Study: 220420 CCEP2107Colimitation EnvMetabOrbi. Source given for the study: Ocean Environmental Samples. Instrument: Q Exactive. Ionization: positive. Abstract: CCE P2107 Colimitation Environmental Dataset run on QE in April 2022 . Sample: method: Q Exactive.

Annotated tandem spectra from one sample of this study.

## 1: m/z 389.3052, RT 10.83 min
(79.0545,33) C6H7+
(81.0701,71) C6H9+
(93.0699,55) C7H9+
(95.0856,40) C7H11+
(105.0701,51) C8H9+
(107.0856,57) C8H11+
(109.1013,100) C8H13+
(119.0857,92) C9H11+
(121.1011,35) C9H13+
(123.1167,26) C9H15+
(133.1012,30) C10H13+
(135.1169,35) C10H15+
(137.0963,37) C9H13O+
(145.1013,40) C11H13+
(147.1169,31) C11H15+
(159.1170,38) C12H15+
(161.1326,40) C12H17+
(219.1745,30) C15H23O+
Annotation: Ion C25H41O3+, likely [M+H]+ of C25H40O3; structure open.

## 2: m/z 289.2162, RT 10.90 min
(81.0701,27) C6H9+
(91.0543,21) C7H7+
(93.0700,27) C7H9+
(95.0857,24) C7H11+
(105.0700,24) C8H9+
(107.0857,22) C8H11+
(119.0856,33) C9H11+
(121.1014,24) C9H13+
(131.0856,24) C10H11+
(133.1012,35) C10H13+
(145.1012,34) C11H13+
(159.1169,26) C12H15+
(173.1326,30) C13H17+
(215.1797,100) C16H23+
(229.1951,32) C17H25+
(239.1795,31) C18H23+
(257.1901,50) C18H25O+
(289.2164,80) C19H29O2+ (precursor)
Annotation: The ion is C19H29O2+.

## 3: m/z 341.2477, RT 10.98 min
(81.0701,25) C6H9+
(91.0544,34) C7H7+
(93.0700,25) C7H9+
(95.0857,24) C7H11+
(117.0701,45) C9H9+
(119.0857,29) C9H11+
(129.0699,33) C10H9+
(131.0858,37) C10H11+
(133.1014,24) C10H13+
(143.0857,41) C11H11+
(145.1015,24) C11H13+
(157.1013,28) C12H13+
(159.1174,24) C12H15+
(171.1171,35) C13H15+
(267.2109,29) C20H27+
(291.2107,31) C22H27+
(309.2219,37) C22H29O+
(341.2480,100) C23H33O2+ (precursor)
Annotation: The ion is C23H33O2+.

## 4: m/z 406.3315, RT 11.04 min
(81.0702,19) C6H9+
(93.0699,9) C7H9+
(95.0853,12) C7H11+
(105.0702,8) C8H9+
(107.0858,34) C8H11+
(109.1013,100) C8H13+
(119.0858,13) C9H11+
(121.1011,9) C9H13+
(125.0962,41) C8H13O+
(127.1121,8) C8H15O+
(143.1069,55) C8H15O2+
(145.1012,9) C11H13+
(147.1166,8) C11H15+
(159.1171,13) C12H15+
(161.1323,8) C12H17+
(201.1652,9)
(203.1434,30) C14H19O+
(215.1795,9) C16H23+
Annotation: Ion C25H44NO3+, likely [M+NH4]+ of C25H40O3; structure open.

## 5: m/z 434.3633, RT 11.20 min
(81.0702,19) C6H9+
(93.0697,9) C7H9+
(95.0858,9) C7H11+
(99.0805,19) C6H11O+
(105.0699,11) C8H9+
(107.0856,75) C8H11+
(109.1012,59) C8H13+
(119.0854,12) C9H11+
(121.1013,9) C9H13+
(125.0962,100) C8H13O+
(133.1014,8) C10H13+
(145.1014,12) C11H13+
(147.1166,10) C11H15+
(149.0963,12) C10H13O+
(161.1324,11) C12H17+
(173.1325,10) C13H17+
(315.3287,11)
(353.2841,15) C25H37O+
Annotation: The ion is C27H48NO3+.

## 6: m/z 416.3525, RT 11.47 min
(79.0545,86) C6H7+
(81.0702,19) C6H9+
(91.0543,13) C7H7+
(93.0701,26) C7H9+
(95.0857,31) C7H11+
(105.0701,13) C8H9+
(107.0857,25) C8H11+
(109.1013,86) C8H13+
(119.0857,100) C9H11+
(133.1012,15) C10H13+
(135.1165,15) C10H15+
(137.0964,38) C9H13O+
(145.1015,15) C11H13+
(147.1171,17) C11H15+
(161.1332,15) C12H17+
(201.1636,16) C15H21+
(217.1949,18) C16H25+
(219.1740,15) C15H23O+
Annotation: The ion is C27H46NO2+.

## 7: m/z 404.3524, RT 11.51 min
(81.0701,87) C6H9+
(93.0699,44) C7H9+
(95.0856,56) C7H11+
(105.0699,60) C8H9+
(107.0856,83) C8H11+
(109.0648,24) C7H9O+
(109.1013,100) C8H13+
(119.0857,82) C9H11+
(121.1013,63) C9H13+
(123.1167,41) C9H15+
(133.1013,53) C10H13+
(135.1169,58) C10H15+
(145.1011,32) C11H13+
(147.1170,52) C11H15+
(159.1169,35) C12H15+
(161.1326,82) C12H17+
(217.1952,76) C16H25+
(219.1747,43) C15H23O+
Annotation: The ion is C26H46NO2+.

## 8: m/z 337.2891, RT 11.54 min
(81.0701,41) C6H9+
(83.0856,21) C6H11+
(95.0857,50) C7H11+
(107.0856,30) C8H11+
(109.1012,36) C8H13+
(119.0855,29) C9H11+
(121.1014,23) C9H13+
(123.1168,20) C9H15+
(133.1009,22) C10H13+
(135.1171,21) C10H15+
(145.1013,19) C11H13+
(147.1170,24) C11H15+
(159.1169,19) C12H15+
(171.1171,18) C13H15+
(173.1325,24) C13H17+
(255.2115,18) C19H27+
(281.2265,22) C21H29+
(337.2897,100) C25H37+ (precursor)
Annotation: Ion formula probably C25H37+.
